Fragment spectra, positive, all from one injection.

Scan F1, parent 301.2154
- large, > 50 %: 95.085 [C7H11+], 107.085 [C8H11+], 119.085 [C9H11+], 127.112 [C8H15O+], 131.085 [C10H11+], 145.101, 155.106 [C9H15O2+], 159.117, 197.132 [C15H17+], 215.143 [C15H19O+ (C5H10O lost)]
Annotation: Composition C20H29O2+; not identified further. (p = 0.99). Eluted at 6.6 min.

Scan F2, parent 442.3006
- large, > 50 %: 117.054 [C5H9O3+], 117.091 [C6H13O2+]
- medium, 15–50 %: 101.060 [C5H9O2+], 175.133 [C9H19O3+]
- small, ≤ 15 %: 115.075 [C6H11O2+], 131.070 [C6H11O3+], 175.096 [C8H15O4+], 233.174 [C12H25O4+], 424.177, 442.304 [precursor]
Annotation: Likely formula C20H40O9 ([M+NH4]+, ion C20H44NO9+). (p = 0.96). Eluted at 6.7 min.

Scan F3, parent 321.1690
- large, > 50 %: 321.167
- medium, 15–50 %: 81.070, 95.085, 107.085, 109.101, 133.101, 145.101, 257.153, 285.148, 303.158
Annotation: Not annotated. Eluted at 6.7 min.

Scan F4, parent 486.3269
- large, > 50 %: 89.060 [C4H9O2+], 103.039 [C4H7O3+], 117.054 [C5H9O3+], 117.091 [C6H13O2+], 131.070 [C6H11O3+], 133.086
- medium, 15–50 %: 103.075 [C5H11O2+], 155.106 [C9H15O2+], 175.133 [C9H19O3+], 177.112 [C8H17O4+]
Annotation: Likely formula C22H44O10 ([M+NH4]+, ion C22H48NO10+). (p = 0.94). Eluted at 6.7 min.
Ranked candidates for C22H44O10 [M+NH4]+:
- 0.07 CCOC(=O)CCOCCOCCOCCOCCOCCOCCOCCOC(C)C
- 0.04 COCCOCCOCCOCCOCCOCCOCCOCCC(=O)OC(C)(C)C
- 0.89 other

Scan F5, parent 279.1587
- large, > 50 %: 261.148 [C16H21O3+ (H2O lost)], 279.158 [precursor]
- medium, 15–50 %: 95.085 [C7H11+], 99.044 [C5H7O2+], 107.085 [C8H11+], 119.085 [C9H11+], 145.101, 215.142 [C15H19O+ (CH2O2 + H2O lost)], 219.138 [C14H19O2+ (C2H4O2 lost)], 233.153 [C15H21O2+ (CH2O2 lost)]
Annotation: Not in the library, but it fragments like Rupestonic acid (C=C(C(=O)O)C1CCC(C)C2CC(=O)C(C)=C2C1) offset by +30.0106 = +CH2O. Ion C16H23O4+, neutral C16H22O4. Treat the relationship as a lead only. Eluted at 6.7 min.

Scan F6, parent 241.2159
- large, > 50 %: 95.085 [C7H11+], 107.085 [C8H11+], 109.101 [C8H13+], 121.101, 123.117 [C9H15+], 135.116, 149.132, 205.195 [C15H25+ (2 H2O lost)], 223.132, 223.205 [C15H27O+ (H2O lost)]
Annotation: Likely formula C15H28O2 ([M+H]+, ion C15H29O2+). (p = 0.95). Eluted at 6.8 min.

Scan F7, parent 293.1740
- large, > 50 %: 247.169 [C16H23O2+ (CH2O2 lost)], 275.163 [C17H23O3+ (H2O lost)], 293.173 [precursor]
- medium, 15–50 %: 95.085 [C7H11+], 109.065 [C7H9O+], 119.085 [C9H11+], 145.101, 159.117, 229.158 [C16H21O+ (CH2O2 + H2O lost)], 257.153 [C17H21O2+ (2 H2O lost)]
Annotation: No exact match. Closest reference: parthenolide, C=C1C(=O)OC2C1CCC(C)=CCCC1(C)OC21 ([M+H]+ 249.1485), shifted by +44.0262 (+C2H4O). Formula C17H24O4, [M+H]+. The link is tentative. Eluted at 6.8 min.

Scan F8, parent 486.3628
- large, > 50 %: 103.075 [C5H11O2+], 117.091 [C6H13O2+]
- medium, 15–50 %: 115.075 [C6H11O2+], 161.117 [C8H17O3+], 175.133 [C9H19O3+], 219.159 [C11H23O4+]
- small, ≤ 15 %: 101.060 [C5H9O2+], 233.175 [C12H25O4+], 447.346, 469.338 [C23H49O9+ (NH3 lost)]
Annotation: Likely formula C23H48O9 ([M+NH4]+, ion C23H52NO9+). (p = 0.98). Eluted at 7.0 min.
Ranked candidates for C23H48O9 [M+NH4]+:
- 0.06 CC(O)COC(C)COC(C)COC(C)COC(C)COC(C)COC(C)COCCO (in silico)
- 0.05 CC(CO)OCC(C)OCC(C)OCC(C)OCC(C)OCC(C)OCC(C)OCCO (in silico)
- 0.89 other

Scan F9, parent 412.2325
- large, > 50 %: 281.153 [C19H21O2+], 359.184 [C21H27O5+ (2 H2O + NH3 lost)], 377.196 [C21H29O6+ (H2O + NH3 lost)]
- medium, 15–50 %: 101.059 [C5H9O2+], 297.148 [C19H21O3+], 299.163 [C19H23O3+], 313.179 [C20H25O3+ (CH9NO4 lost)], 327.158 [C20H23O4+ (CH11NO3 lost)], 331.190 [C20H27O4+ (CH7NO3 lost)], 341.174 [C21H25O4+ (H9NO3 lost)]
Annotation: Likely formula C21H30O7 ([M+NH4]+, ion C21H34NO7+). (p = 0.99). Eluted at 7.1 min.

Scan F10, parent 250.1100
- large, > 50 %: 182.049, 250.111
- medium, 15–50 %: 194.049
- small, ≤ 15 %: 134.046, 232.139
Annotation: No confident match or formula. Eluted at 7.1 min.

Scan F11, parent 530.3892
- large, > 50 %: 117.091 [C6H13O2+]
- medium, 15–50 %: 89.060 [C4H9O2+], 103.075 [C5H11O2+], 147.101 [C7H15O3+], 175.133 [C9H19O3+]
- small, ≤ 15 %: 101.060 [C5H9O2+], 115.075 [C6H11O2+], 161.117 [C8H17O3+], 205.143 [C10H21O4+], 233.174 [C12H25O4+]
Annotation: Likely formula C25H52O10 ([M+NH4]+, ion C25H56NO10+). Likely class: Organooxygen compounds. (p = 0.93). Eluted at 7.2 min.

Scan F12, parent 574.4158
- large, > 50 %: 117.091 [C6H13O2+], 133.086
- medium, 15–50 %: 75.044 [C3H7O2+], 89.060 [C4H9O2+], 103.075 [C5H11O2+], 115.075 [C6H11O2+], 173.117 [C9H17O3+], 175.133 [C9H19O3+], 191.127 [C9H19O4+]
- small, ≤ 15 %: 99.080 [C6H11O+]
Annotation: Likely formula C27H56O11 ([M+NH4]+, ion C27H60NO11+). (p = 0.96). Eluted at 7.2 min.
Ranked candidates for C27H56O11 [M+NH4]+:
- 0.10 CC(CO)OCC(C)OCC(C)OCC(C)OCC(C)OCC(C)OCC(C)OCCOCCOCCO (in silico)
- 0.90 other
